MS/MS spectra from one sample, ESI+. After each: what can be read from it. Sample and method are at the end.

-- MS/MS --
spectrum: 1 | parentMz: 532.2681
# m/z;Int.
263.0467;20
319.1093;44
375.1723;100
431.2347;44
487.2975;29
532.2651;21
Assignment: Unassigned. Retention time: 6.1 min.

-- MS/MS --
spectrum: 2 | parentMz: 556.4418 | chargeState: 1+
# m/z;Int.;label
85.1009;6;C6H13+
89.0597;100;C4H9O2+
91.0251;5;
133.0859;72;C6H13O3+
146.0601;59;
177.1125;11;C8H17O4+
230.1539;23;C15H20NO+
258.1487;32;
270.8602;7;
371.2282;30;C16H35O9+
Assignment: The ion is C28H62NO9+. (p = 1.00). Retention time: 5.7 min.

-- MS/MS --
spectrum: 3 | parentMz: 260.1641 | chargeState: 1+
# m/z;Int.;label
94.0651;53;C6H8N+
111.0442;100;C6H7O2+
113.0597;3;
146.0601;19;C9H8NO+
158.0965;4;C11H12N+
167.1434;4;
186.0917;15;C12H12NO+ (C4H10O lost)
204.1017;23;C12H14NO2+ (C4H8 lost)
260.1650;85;C16H22NO2+ precursor
Assignment: The ion is C16H22NO2+. (p = 0.99). Retention time: 4.9 min.

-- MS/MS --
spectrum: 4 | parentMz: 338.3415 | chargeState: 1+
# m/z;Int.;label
81.0699;31;C6H9+
83.0857;42;C6H11+
95.0855;32;C7H11+
97.1011;55;C7H13+
109.1010;25;C8H13+
111.1169;33;C8H15+
135.1168;28;C10H15+
303.3034;41;
321.3148;39;C22H41O+ (NH3 lost)
338.3417;100;C22H44NO+ precursor
Assignment: Lipid FA 22:1 amide (C22H43NO, [M+H]+); chains and positions are not fixed. (p = 0.96). Retention time: 7.3 min.

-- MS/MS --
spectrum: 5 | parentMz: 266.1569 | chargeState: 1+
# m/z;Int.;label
88.0217;14;C3H6NS+
100.0757;100;C5H10NO+
116.0529;30;C5H10NS+
224.1105;32;C12H18NOS+ (C3H6 lost)
266.1568;33;C15H24NOS+ precursor
Assignment: Likely formula C15H23NOS ([M+H]+, ion C15H24NOS+). (p = 0.74). Retention time: 5.7 min.

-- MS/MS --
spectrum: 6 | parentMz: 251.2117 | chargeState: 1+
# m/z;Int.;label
86.0966;10;C5H12N+
89.1074;35;C4H13N2+
102.0911;3;
120.0810;4;C8H10N+
121.0650;6;C8H9O+
138.0913;4;
163.1118;100;C11H15O+ (C4H12N2 lost)
234.1857;3;
237.0303;7;
251.2125;23;C15H27N2O+ precursor
Assignment: Likely formula C15H26N2O ([M+H]+, ion C15H27N2O+). (p = 0.90). Retention time: 1.9 min.

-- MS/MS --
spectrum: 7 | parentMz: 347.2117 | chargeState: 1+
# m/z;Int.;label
80.9481;7;
176.1071;89;C11H14NO+
198.0913;21;C13H12NO+
303.1488;19;C20H19N2O+ (C3H8 lost)
317.1646;5;C21H21N2O+ (C2H6 lost)
318.1722;29;C21H22N2O+•
347.2129;100;C23H27N2O+ precursor
Assignment: Likely formula C23H26N2O ([M+H]+, ion C23H27N2O+). (p = 0.99). Retention time: 5.4 min.

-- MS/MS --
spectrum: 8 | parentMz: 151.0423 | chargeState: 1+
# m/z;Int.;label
87.0441;100;C4H7O2+ (CH4OS lost)
119.0162;9;C4H7O2S+ (CH4O lost)
Assignment: Likely formula C5H10O3S ([M+H]+, ion C5H11O3S+). (p = 0.96). Retention time: 0.5 min.

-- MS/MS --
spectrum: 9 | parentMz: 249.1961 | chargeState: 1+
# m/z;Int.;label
87.0918;11;C4H11N2+
163.1119;100;C11H15O+ (C4H10N2 lost)
192.1384;20;C12H18NO+ (C3H7N lost)
206.1542;10;C13H20NO+ (C2H5N lost)
249.1963;14;C15H25N2O+ precursor
Assignment: The ion is C15H25N2O+. (p = 0.97). Retention time: 3.0 min.

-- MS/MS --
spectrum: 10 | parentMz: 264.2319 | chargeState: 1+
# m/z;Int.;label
86.0966;21;C5H12N+
102.0914;6;C5H12NO+
102.1279;29;C6H16N+
105.0701;11;C8H9+
132.1018;14;
163.1118;100;C11H15O+
264.2334;14;C17H30NO+ precursor
Assignment: The ion is C17H30NO+. (p = 0.99). Retention time: 3.5 min.

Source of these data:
Source: Homo sapiens
Acquired on: Q Exactive
Sample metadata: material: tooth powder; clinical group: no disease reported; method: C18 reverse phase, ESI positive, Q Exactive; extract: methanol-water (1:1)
Study: phase2 1000 teeth
